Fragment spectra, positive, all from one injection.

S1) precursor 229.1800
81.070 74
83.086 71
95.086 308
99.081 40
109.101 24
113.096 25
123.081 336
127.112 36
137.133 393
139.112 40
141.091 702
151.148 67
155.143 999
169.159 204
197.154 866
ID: C13H25O3+; most likely C13H24O3 as [M+H]+. No structure assigned. RT 9.6 min.
Assigned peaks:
81.070: C6H9+
83.086: C6H11+
95.086: C7H11+
123.081: C8H11O+
137.133: C10H17+ (C3H8O3 lost)
139.112: C9H15O+ (C4H10O2 lost)
141.091: C8H13O2+ (C5H12O lost)
151.148: C11H19+ (C2H6O3 lost)
155.143: C10H19O+ (C3H6O2 lost)
169.159: C11H21O+ (C2H4O2 lost)
197.154: C12H21O2+ (CH4O lost)

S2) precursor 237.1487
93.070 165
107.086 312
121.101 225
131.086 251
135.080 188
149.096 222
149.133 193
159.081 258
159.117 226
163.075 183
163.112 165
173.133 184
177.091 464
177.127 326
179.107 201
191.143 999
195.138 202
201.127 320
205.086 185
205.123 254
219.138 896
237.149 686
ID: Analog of Damsin (C=C1C(=O)OC2C1CCC(C)C1CCC(=O)C12C); mass difference -12.0000, -C. Formula C14H20O3, [M+H]+. Treat the relationship as a lead only. RT 8.2 min.
Assigned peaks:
93.070: C7H9+
107.086: C8H11+
121.101: C9H13+
131.086: C10H11+
135.080: C9H11O+
149.096: C10H13O+ (C4H8O2 lost)
149.133: C11H17+ (C3H4O3 lost)
159.081: C11H11O+ (C3H10O2 lost)
159.117: C12H15+ (C2H6O3 lost)
163.075: C10H11O2+ (C4H10O lost)
163.112: C11H15O+ (C3H6O2 lost)
173.133: C13H17+ (CH2O2 + H2O lost)
177.091: C11H13O2+ (C3H8O lost)
177.127: C12H17O+ (C2H4O2 lost)
179.107: C11H15O2+ (C3H6O lost)
191.143: C13H19O+ (CH2O2 lost)
201.127: C14H17O+ (2 H2O lost)
219.138: C14H19O2+ (H2O lost)
237.149: precursor

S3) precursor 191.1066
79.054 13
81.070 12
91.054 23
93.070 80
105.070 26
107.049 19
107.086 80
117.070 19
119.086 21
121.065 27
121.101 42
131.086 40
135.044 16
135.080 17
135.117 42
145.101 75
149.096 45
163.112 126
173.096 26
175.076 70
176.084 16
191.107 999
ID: Composition C12H15O2+; not identified further. RT 9.2 min.
Assigned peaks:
79.054: C6H7+
81.070: C6H9+
91.054: C7H7+
93.070: C7H9+ (C5H6O2 lost)
105.070: C8H9+ (C4H6O2 lost)
107.049: C7H7O+ (C5H8O lost)
107.086: C8H11+ (C4H4O2 lost)
117.070: C9H9+ (C3H6O2 lost)
119.086: C9H11+ (C3H4O2 lost)
121.065: C8H9O+ (C4H6O lost)
121.101: C9H13+ (C3H2O2 lost)
131.086: C10H11+ (C2H4O2 lost)
135.044: C8H7O2+ (C4H8 lost)
135.080: C9H11O+ (C3H4O lost)
135.117: C10H15+ (C2O2 lost)
145.101: C11H13+ (CH2O2 lost)
149.096: C10H13O+ (C2H2O lost)
163.112: C11H15O+ (CO lost)
173.096: C12H13O+ (H2O lost)
175.076: C11H11O2+ (CH4 lost)
176.084: C11H12O2+•
191.107: precursor

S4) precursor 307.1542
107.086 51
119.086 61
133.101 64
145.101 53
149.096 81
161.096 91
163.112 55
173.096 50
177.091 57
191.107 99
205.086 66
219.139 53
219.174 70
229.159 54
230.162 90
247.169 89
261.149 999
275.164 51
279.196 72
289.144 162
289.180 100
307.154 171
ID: Composition C17H23O5+; not identified further. RT 9.4 min.
Assigned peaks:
107.086: C8H11+
119.086: C9H11+
133.101: C10H13+
145.101: C11H13+
149.096: C10H13O+
161.096: C11H13O+
163.112: C11H15O+
173.096: C12H13O+
177.091: C11H13O2+
191.107: C12H15O2+
205.086: C12H13O3+
219.139: C14H19O2+ (C3H4O3 lost)
219.174: C15H23O+ (C2O4 lost)
229.159: C16H21O+ (CH2O4 lost)
261.149: C16H21O3+ (CH2O2 lost)
289.144: C17H21O4+ (H2O lost)
307.154: precursor

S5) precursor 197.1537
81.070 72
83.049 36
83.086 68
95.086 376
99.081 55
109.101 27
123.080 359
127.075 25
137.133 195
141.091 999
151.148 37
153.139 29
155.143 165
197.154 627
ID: Composition C12H21O2+; not identified further. RT 9.5 min.
Assigned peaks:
81.070: C6H9+
83.086: C6H11+
95.086: C7H11+
99.081: C6H11O+ (C6H10O lost)
123.080: C8H11O+ (C4H10O lost)
137.133: C10H17+ (C2H4O2 lost)
141.091: C8H13O2+ (C4H8 lost)
155.143: C10H19O+ (C2H2O lost)
197.154: precursor

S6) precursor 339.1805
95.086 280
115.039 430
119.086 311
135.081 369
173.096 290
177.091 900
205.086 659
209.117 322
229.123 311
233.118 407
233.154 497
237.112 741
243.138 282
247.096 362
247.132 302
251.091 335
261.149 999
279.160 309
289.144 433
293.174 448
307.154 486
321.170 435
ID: C18H27O6+; most likely C18H26O6 as [M+H]+. No structure assigned. RT 8.2 min.
Assigned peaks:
95.086: C7H11+
115.039: C5H7O3+
119.086: C9H11+
135.081: C9H11O+
173.096: C12H13O+
177.091: C11H13O2+
205.086: C12H13O3+
209.117: C12H17O3+
229.123: C15H17O2+
233.118: C14H17O3+
233.154: C15H21O2+
237.112: C13H17O4+
243.138: C16H19O2+ (C2H8O4 lost)
247.132: C15H19O3+ (C3H8O3 lost)
251.091: C13H15O5+ (C5H12O lost)
261.149: C16H21O3+ (C2H6O3 lost)
279.160: C16H23O4+ (C2H4O2 lost)
289.144: C17H21O4+ (CH6O2 lost)
307.154: C17H23O5+ (CH4O lost)
321.170: C18H25O5+ (H2O lost)

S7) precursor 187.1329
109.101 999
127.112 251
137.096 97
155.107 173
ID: Composition C10H19O3+; not identified further. RT 8.0 min.
Assigned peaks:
109.101: C8H13+ (C2H6O3 lost)
127.112: C8H15O+ (C2H4O2 lost)
137.096: C9H13O+ (CH6O2 lost)
155.107: C9H15O2+ (CH4O lost)

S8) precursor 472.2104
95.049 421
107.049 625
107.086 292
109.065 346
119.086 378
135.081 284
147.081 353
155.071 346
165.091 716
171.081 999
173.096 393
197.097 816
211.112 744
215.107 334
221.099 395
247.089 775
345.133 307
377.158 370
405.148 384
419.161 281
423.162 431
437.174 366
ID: Composition C23H35ClNO7+; not identified further. RT 7.6 min.
Assigned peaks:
95.049: C6H7O+
107.049: C7H7O+
107.086: C8H11+
109.065: C7H9O+
119.086: C9H11+
135.081: C9H11O+
147.081: C10H11O+
155.071: C8H11O3+
165.091: C10H13O2+
171.081: C12H11O+
173.096: C12H13O+
197.097: C14H13O+
211.112: C15H15O+
215.107: C14H15O2+
247.089: C15H16ClO+
345.133: C16H24ClNO5+•
437.174: C23H30ClO6+ (H2O + NH3 lost)

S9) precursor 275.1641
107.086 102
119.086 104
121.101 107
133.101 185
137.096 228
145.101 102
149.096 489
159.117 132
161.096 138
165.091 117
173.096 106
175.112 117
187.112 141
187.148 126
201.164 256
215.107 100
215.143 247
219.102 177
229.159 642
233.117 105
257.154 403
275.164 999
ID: Composition C17H23O3+; not identified further. RT 9.0 min.
Assigned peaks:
107.086: C8H11+
119.086: C9H11+
121.101: C9H13+
133.101: C10H13+
137.096: C9H13O+
145.101: C11H13+
149.096: C10H13O+
159.117: C12H15+
161.096: C11H13O+
165.091: C10H13O2+
173.096: C12H13O+
175.112: C12H15O+
187.112: C13H15O+ (C4H8O2 lost)
187.148: C14H19+ (C3H4O3 lost)
201.164: C15H21+ (C2H2O3 lost)
215.107: C14H15O2+ (C3H8O lost)
215.143: C15H19O+ (C2H4O2 lost)
219.102: C13H15O3+ (C4H8 lost)
229.159: C16H21O+ (CH2O2 lost)
233.117: C14H17O3+ (C3H6 lost)
257.154: C17H21O2+ (H2O lost)
275.164: precursor

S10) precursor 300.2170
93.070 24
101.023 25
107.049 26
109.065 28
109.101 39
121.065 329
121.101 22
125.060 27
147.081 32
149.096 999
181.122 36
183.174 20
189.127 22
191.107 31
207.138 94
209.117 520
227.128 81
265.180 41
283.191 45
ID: C16H30NO4+; most likely C16H26O4 as [M+NH4]+. No structure assigned. RT 9.2 min.
Assigned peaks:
121.065: C8H9O+
149.096: C10H13O+
207.138: C13H19O2+ (C3H11NO2 lost)
227.128: C12H19O4+ (C4H11N lost)
265.180: C16H25O3+ (H2O + NH3 lost)
283.191: C16H27O4+ (NH3 lost)

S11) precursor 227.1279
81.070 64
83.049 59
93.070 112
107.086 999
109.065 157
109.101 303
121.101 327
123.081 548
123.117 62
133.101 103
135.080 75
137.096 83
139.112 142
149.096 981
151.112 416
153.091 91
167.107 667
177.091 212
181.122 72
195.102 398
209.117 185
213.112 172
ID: Level 3: related to the [M+H]+ ion of Methyl jasmonate, CCC=CCC1C(=O)CCC1CC(=O)OC, with +O -CH2 (+1.9793 Da). So [M+H]+ of C12H18O4. The scaffold is a hypothesis. RT 8.3 min.
Assigned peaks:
81.070: C6H9+
83.049: C5H7O+
93.070: C7H9+
107.086: C8H11+
109.065: C7H9O+
109.101: C8H13+
121.101: C9H13+
123.081: C8H11O+
123.117: C9H15+
133.101: C10H13+ (C2H6O4 lost)
135.080: C9H11O+ (C3H8O3 lost)
149.096: C10H13O+ (C2H6O3 lost)
151.112: C10H15O+ (C2H4O3 lost)
153.091: C9H13O2+ (C3H6O2 lost)
167.107: C10H15O2+ (C2H4O2 lost)
177.091: C11H13O2+ (CH6O2 lost)
195.102: C11H15O3+ (CH4O lost)
209.117: C12H17O3+ (H2O lost)

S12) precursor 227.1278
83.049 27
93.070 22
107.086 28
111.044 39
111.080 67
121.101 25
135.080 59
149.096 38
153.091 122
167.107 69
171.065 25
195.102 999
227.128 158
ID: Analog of Methyl jasmonate (CCC=CCC1C(=O)CCC1CC(=O)OC); mass difference +1.9793, +O -CH2. So [M+H]+ of C12H18O4. Treat the relationship as a lead only. RT 7.5 min.
Assigned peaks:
83.049: C5H7O+
93.070: C7H9+
107.086: C8H11+
111.044: C6H7O2+
111.080: C7H11O+
121.101: C9H13+
135.080: C9H11O+ (C3H8O3 lost)
149.096: C10H13O+ (C2H6O3 lost)
153.091: C9H13O2+ (C3H6O2 lost)
167.107: C10H15O2+ (C2H4O2 lost)
171.065: C8H11O4+ (C4H8 lost)
195.102: C11H15O3+ (CH4O lost)
227.128: precursor

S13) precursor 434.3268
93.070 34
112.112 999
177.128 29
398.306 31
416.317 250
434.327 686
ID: Composition C26H44NO4+; not identified further. Likely class: Steroids and steroid derivatives. RT 9.5 min.
Assigned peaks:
112.112: C7H14N+
416.317: C26H42NO3+ (H2O lost)
434.327: precursor

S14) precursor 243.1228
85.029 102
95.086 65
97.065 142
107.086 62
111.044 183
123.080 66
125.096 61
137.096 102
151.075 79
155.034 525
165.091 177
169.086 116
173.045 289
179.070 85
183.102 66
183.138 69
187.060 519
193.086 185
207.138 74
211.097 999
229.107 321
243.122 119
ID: C12H19O5+; most likely C12H18O5 as [M+H]+. No structure assigned. RT 7.3 min.
Assigned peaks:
85.029: C4H5O2+
95.086: C7H11+
97.065: C6H9O+
107.086: C8H11+
111.044: C6H7O2+
123.080: C8H11O+
125.096: C8H13O+
137.096: C9H13O+
151.075: C9H11O2+ (C3H8O3 lost)
155.034: C7H7O4+ (C5H12O lost)
165.091: C10H13O2+ (C2H6O3 lost)
169.086: C9H13O3+ (C3H6O2 lost)
173.045: C7H9O5+ (C5H10 lost)
179.070: C10H11O3+ (C2H8O2 lost)
183.102: C10H15O3+ (C2H4O2 lost)
187.060: C8H11O5+ (C4H8 lost)
193.086: C11H13O3+ (CH6O2 lost)
211.097: C11H15O4+ (CH4O lost)
229.107: C11H17O5+ (CH2 lost)
243.122: precursor

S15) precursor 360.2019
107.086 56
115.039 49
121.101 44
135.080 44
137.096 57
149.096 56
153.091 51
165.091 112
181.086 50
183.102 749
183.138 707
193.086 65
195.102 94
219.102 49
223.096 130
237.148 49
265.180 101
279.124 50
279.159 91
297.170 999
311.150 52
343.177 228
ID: Best ion formula, uncertain: C17H30NO7+. RT 8.5 min.
Assigned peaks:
107.086: C8H11+
115.039: C5H7O3+
121.101: C9H13+
135.080: C9H11O+
137.096: C9H13O+
149.096: C10H13O+
153.091: C9H13O2+
165.091: C10H13O2+
181.086: C10H13O3+
183.102: C10H15O3+
183.138: C11H19O2+
193.086: C11H13O3+
195.102: C11H15O3+
237.148: C14H21O3+
265.180: C16H25O3+ (CH5NO4 lost)
279.124: C15H19O5+ (C2H11NO2 lost)
279.159: C16H23O4+ (CH7NO3 lost)
297.170: C16H25O5+ (CH5NO2 lost)
311.150: C16H23O6+ (CH7NO lost)

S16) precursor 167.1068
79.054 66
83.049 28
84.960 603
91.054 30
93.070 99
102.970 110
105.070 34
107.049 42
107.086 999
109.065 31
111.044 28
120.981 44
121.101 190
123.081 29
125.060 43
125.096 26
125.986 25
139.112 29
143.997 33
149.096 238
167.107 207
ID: Composition C10H15O2+; not identified further. May be an in-source fragment of S11. RT 8.2 min.
Assigned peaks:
79.054: C6H7+ (C4H8O2 lost)
93.070: C7H9+ (C3H6O2 lost)
107.049: C7H7O+ (C3H8O lost)
107.086: C8H11+ (C2H4O2 lost)
121.101: C9H13+ (CH2O2 lost)
125.060: C7H9O2+ (C3H6 lost)
149.096: C10H13O+ (H2O lost)
167.107: precursor

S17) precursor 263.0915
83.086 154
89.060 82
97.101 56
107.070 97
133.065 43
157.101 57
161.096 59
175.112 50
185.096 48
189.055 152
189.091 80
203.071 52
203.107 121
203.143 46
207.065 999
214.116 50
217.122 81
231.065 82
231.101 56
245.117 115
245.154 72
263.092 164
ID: Composition C14H15O5+; not identified further. RT 7.2 min.
Candidates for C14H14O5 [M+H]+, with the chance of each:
(3,7-dimethyl-6,8-dioxoisochromen-7-yl) propanoate, CCC(=O)OC1(C)C(=O)C=C2C=C(C)OC=C2C1=O 11%
not listed 89%
Assigned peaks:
83.086: C6H11+
89.060: C4H9O2+
133.065: C9H9O+
157.101: C12H13+
161.096: C11H13O+
175.112: C12H15O+ (C2O4 lost)
185.096: C13H13O+ (CH2O4 lost)
189.055: C11H9O3+ (C3H6O2 lost)
189.091: C12H13O2+ (C2H2O3 lost)
203.071: C12H11O3+ (C2H4O2 lost)
207.065: C11H11O4+ (C3H4O lost)
231.065: C13H11O4+ (CH4O lost)
263.092: precursor

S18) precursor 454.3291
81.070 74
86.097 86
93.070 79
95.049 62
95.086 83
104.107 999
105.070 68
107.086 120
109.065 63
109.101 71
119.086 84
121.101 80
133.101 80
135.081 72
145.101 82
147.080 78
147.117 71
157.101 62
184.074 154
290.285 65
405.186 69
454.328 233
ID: C22H49NO6P+; most likely C22H48NO6P as [M+H]+. No structure assigned. Likely class: Glycerophospholipids. RT 9.7 min.
Assigned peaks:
81.070: C6H9+
86.097: C5H12N+
93.070: C7H9+
95.049: C6H7O+
95.086: C7H11+
104.107: C5H14NO+
105.070: C8H9+
107.086: C8H11+
109.065: C7H9O+
109.101: C8H13+
119.086: C9H11+
121.101: C9H13+
133.101: C10H13+
135.081: C9H11O+
145.101: C11H13+
147.080: C10H11O+
147.117: C11H15+
157.101: C12H13+
184.074: C5H15NO4P+
290.285: C20H36N+
454.328: precursor

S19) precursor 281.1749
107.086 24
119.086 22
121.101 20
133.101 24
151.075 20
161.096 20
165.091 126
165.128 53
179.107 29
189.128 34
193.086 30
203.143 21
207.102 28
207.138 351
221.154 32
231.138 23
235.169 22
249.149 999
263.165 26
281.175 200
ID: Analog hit: Methyl jasmonate | CCC=CCC1C(=O)CCC1CC(=O)OC | [M+H]+ | delta +56.0262 | +C3H4O. That gives C16H24O4 ([M+H]+). The formula is firmer than the structure. RT 9.5 min.
Assigned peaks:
107.086: C8H11+
119.086: C9H11+
121.101: C9H13+
133.101: C10H13+
151.075: C9H11O2+
161.096: C11H13O+
165.091: C10H13O2+
165.128: C11H17O+
179.107: C11H15O2+
189.128: C13H17O+ (C3H8O3 lost)
193.086: C11H13O3+ (C5H12O lost)
203.143: C14H19O+ (C2H6O3 lost)
207.102: C12H15O3+ (C4H10O lost)
207.138: C13H19O2+ (C3H6O2 lost)
221.154: C14H21O2+ (C2H4O2 lost)
231.138: C15H19O2+ (CH6O2 lost)
249.149: C15H21O3+ (CH4O lost)
263.165: C16H23O3+ (H2O lost)
281.175: precursor

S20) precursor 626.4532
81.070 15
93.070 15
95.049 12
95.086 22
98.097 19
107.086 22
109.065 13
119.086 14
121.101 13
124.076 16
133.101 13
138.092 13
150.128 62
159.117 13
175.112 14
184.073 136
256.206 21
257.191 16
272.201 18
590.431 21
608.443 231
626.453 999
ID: The ion is best explained as C37H60N3O5+. RT 8.0 min.
Assigned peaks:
81.070: C6H9+
93.070: C7H9+
95.049: C6H7O+
95.086: C7H11+
98.097: C6H12N+
107.086: C8H11+
109.065: C7H9O+
119.086: C9H11+
121.101: C9H13+
124.076: C7H10NO+
133.101: C10H13+
138.092: C8H12NO+
150.128: C10H16N+
159.117: C12H15+
175.112: C12H15O+
184.073: C9H12O4+•
256.206: C18H26N+
272.201: C18H26NO+
590.431: C37H56N3O3+ (2 H2O lost)
608.443: C37H58N3O4+ (H2O lost)
626.453: precursor

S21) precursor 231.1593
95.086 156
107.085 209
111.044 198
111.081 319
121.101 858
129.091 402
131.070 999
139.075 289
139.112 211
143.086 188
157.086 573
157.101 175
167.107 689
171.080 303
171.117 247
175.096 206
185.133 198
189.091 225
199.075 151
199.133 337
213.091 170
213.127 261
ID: Composition C12H23O4+; not identified further. RT 8.0 min.
Assigned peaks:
95.086: C7H11+
107.085: C8H11+
111.044: C6H7O2+
111.081: C7H11O+
121.101: C9H13+
129.091: C7H13O2+
131.070: C6H11O3+
139.112: C9H15O+ (C3H8O3 lost)
143.086: C11H11+ (CH12O4 lost)
157.086: C8H13O3+ (C4H10O lost)
167.107: C10H15O2+ (C2H8O2 lost)
175.096: C8H15O4+ (C4H8 lost)
199.133: C11H19O3+ (CH4O lost)

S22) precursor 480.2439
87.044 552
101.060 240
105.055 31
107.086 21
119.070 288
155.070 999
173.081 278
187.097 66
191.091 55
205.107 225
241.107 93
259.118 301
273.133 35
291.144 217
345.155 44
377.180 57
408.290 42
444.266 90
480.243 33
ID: C21H38NO11+; most likely C21H34O11 as [M+NH4]+. No structure assigned. Likely class: Carboxylic acids and derivatives. RT 8.4 min.
Candidates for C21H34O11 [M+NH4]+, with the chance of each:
COC(=O)CC(C)OC(=O)CC(C)OC(=O)CC(C)OC(=O)CC(C)OC(=O)CC(C)O (in silico) 18%
not listed 82%
Assigned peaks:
87.044: C4H7O2+
101.060: C5H9O2+
119.070: C5H11O3+
155.070: C8H11O3+
173.081: C8H13O4+
187.097: C9H15O4+
191.091: C8H15O5+
205.107: C9H17O5+
241.107: C12H17O5+
259.118: C12H19O6+
291.144: C13H23O7+
345.155: C16H25O8+
377.180: C17H29O9+
480.243: precursor

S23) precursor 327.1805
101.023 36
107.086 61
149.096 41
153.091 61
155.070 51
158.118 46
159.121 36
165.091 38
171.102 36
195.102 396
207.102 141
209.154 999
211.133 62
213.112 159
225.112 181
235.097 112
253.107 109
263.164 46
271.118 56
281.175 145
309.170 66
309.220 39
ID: C17H27O6+; most likely C17H26O6 as [M+H]+. No structure assigned. RT 8.1 min.
Assigned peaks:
107.086: C8H11+
149.096: C10H13O+
153.091: C9H13O2+
155.070: C8H11O3+
195.102: C11H15O3+
207.102: C12H15O3+
209.154: C13H21O2+
211.133: C12H19O3+
213.112: C11H17O4+
225.112: C12H17O4+
253.107: C13H17O5+ (C4H10O lost)
263.164: C16H23O3+ (CH2O2 + H2O lost)
271.118: C13H19O6+ (C4H8 lost)
281.175: C16H25O4+ (CH2O2 lost)
309.170: C17H25O5+ (H2O lost)

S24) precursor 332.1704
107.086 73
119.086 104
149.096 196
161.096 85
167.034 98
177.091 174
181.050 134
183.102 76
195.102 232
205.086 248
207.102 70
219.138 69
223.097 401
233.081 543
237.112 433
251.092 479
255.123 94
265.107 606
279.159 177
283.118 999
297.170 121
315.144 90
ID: C15H26NO7+; most likely C15H22O7 as [M+NH4]+. No structure assigned. RT 7.1 min.
Assigned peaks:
107.086: C8H11+
119.086: C9H11+
149.096: C10H13O+
161.096: C11H13O+
167.034: C8H7O4+
177.091: C11H13O2+
181.050: C9H9O4+
183.102: C10H15O3+
195.102: C11H15O3+
205.086: C12H13O3+
207.102: C12H15O3+
219.138: C14H19O2+
223.097: C12H15O4+
233.081: C13H13O4+ (C2H13NO3 lost)
237.112: C13H17O4+ (C2H9NO3 lost)
251.092: C13H15O5+ (C2H11NO2 lost)
255.123: C13H19O5+ (C2H7NO2 lost)
265.107: C14H17O5+ (CH9NO2 lost)
283.118: C14H19O6+ (CH7NO lost)
315.144: C15H23O7+ (NH3 lost)

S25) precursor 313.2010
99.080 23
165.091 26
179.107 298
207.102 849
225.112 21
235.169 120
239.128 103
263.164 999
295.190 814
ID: Composition C17H29O5+; not identified further. RT 9.9 min.
Assigned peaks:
179.107: C11H15O2+
235.169: C15H23O2+ (C2H6O3 lost)
239.128: C13H19O4+ (C4H10O lost)
263.164: C16H23O3+ (CH6O2 lost)
295.190: C17H27O4+ (H2O lost)

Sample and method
Source given for the study: Ocean Environmental Samples
Mass spectrometer: Q Exactive
Method: Q Exactive LC-MS
Study: 220420 PlumesBlooms EnvMetabOrbi
Tags: Ocean
